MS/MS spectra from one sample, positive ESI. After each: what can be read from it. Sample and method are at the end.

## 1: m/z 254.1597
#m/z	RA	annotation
87.045	491	C4H7O2+
88.076	696
89.060	730	C4H9O2+
95.049	92	C6H7O+
103.039	331	C4H7O3+
106.088	84
113.060	140	C6H9O2+
113.964	105
116.072	80
125.098	86
133.086	465
149.023	160
149.094	96
162.091	238
163.096	680	C7H15O4+ loss of C3H9NO2
164.102	90
165.089	255
178.089	86
190.086	100
191.094	243
193.052	88
208.097	93
209.102	1000	C8H17O6+ loss of C2H7N
210.108	98
215.062	112
230.996	104
237.073	141
239.148	555
What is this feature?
Ion formula C10H24NO6+; adduct and structure open. Retention 0.7 min.

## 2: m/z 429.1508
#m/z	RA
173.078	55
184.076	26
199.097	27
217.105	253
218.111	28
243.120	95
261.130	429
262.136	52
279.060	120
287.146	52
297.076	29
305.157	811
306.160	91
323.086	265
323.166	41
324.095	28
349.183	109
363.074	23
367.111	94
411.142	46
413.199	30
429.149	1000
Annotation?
Unassigned. Retention 0.7 min.

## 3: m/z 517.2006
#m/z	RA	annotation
123.046	24
139.039	36	C7H7O3+
173.078	21	C6H14NaO4+
217.105	92	C8H18NaO5+
243.120	89	C10H20NaO5+
261.130	220	C10H22NaO6+
262.139	25
279.060	62	C8H17NaO7P+
287.146	84	C12H24NaO6+
288.155	15
297.076	18
305.157	211	C12H26NaO7+
306.160	32
323.086	184	C10H21NaO8P+
324.096	21
331.172	57	C14H28NaO7+
341.103	17
349.183	287	C14H30NaO8+
350.186	54
367.112	163	C12H25NaO9P+
368.122	19
375.198	30	C16H32NaO8+
393.209	180	C16H34NaO9+
394.213	41
411.139	139	C14H29NaO10P+
412.142	29
455.164	58	C16H33NaO11P+ loss of C2H6O2
517.201	1000	C18H39NaO13P+ (precursor)
Best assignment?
Likely formula C18H39O13P ([M+Na]+, ion C18H39NaO13P+). Likely class: Organic phosphoric acids and derivatives. Retention 1.7 min.
Structure candidates for C18H39O13P [M+Na]+, most likely first: O=P(O)(O)OCCOCCOCCOCCOCCOCCOCCOCCOCCO (in silico): 14%; something else: 86%

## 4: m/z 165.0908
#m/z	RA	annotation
79.055	29
81.070	37
84.960	73
85.065	28
91.055	23
93.070	47	C7H9+ loss of C3H4O2
95.050	32
95.086	70	C7H11+ loss of C3H2O2
105.034	314	C7H5O+ loss of C3H8O
105.070	26
107.086	66	C8H11+ loss of C2H2O2
109.065	83	C7H9O+ loss of C3H4O
109.101	22
119.086	48	C9H11+ loss of CH2O2
121.065	21
121.101	36
123.081	1000	C8H11O+ loss of C2H2O
124.084	110
125.096	25
131.086	22
137.096	51	C9H13O+ loss of CO
141.979	31
147.080	47	C10H11O+ loss of H2O
149.060	76	C9H9O2+ loss of CH4
149.096	30
165.091	70	C10H13O2+ (precursor)
What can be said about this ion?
Ion formula C10H13O2+; adduct and structure open. Retention 1.4 min.

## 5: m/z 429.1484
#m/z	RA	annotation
140.068	22
160.050	20
192.076	65
287.146	28
305.157	331	C12H26NaO7+
306.160	36
323.086	20
331.172	73	C14H28NaO7+ loss of H3PO4
349.183	1000	C14H30NaO8+ loss of HPO3
350.186	195
351.188	24
367.112	31
411.139	202	C14H29NaO10P+ loss of H2O
412.142	42
429.149	659	C14H31NaO11P+ (precursor)
Annotation?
Likely formula C14H31O11P ([M+Na]+, ion C14H31NaO11P+). Retention 1.3 min.
Structure candidates for C14H31O11P [M+Na]+, most likely first: O=P(O)(O)OCCOCCOCCOCCOCCOCCOCCO (in silico): 23%; something else: 77%

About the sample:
Listed for the study as a whole: Homo sapiens, environmental samples
Instrument: Orbitrap (Q-Exactive)
Preparation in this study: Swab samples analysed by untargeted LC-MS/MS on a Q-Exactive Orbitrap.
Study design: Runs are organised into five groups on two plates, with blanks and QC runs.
Material: swab
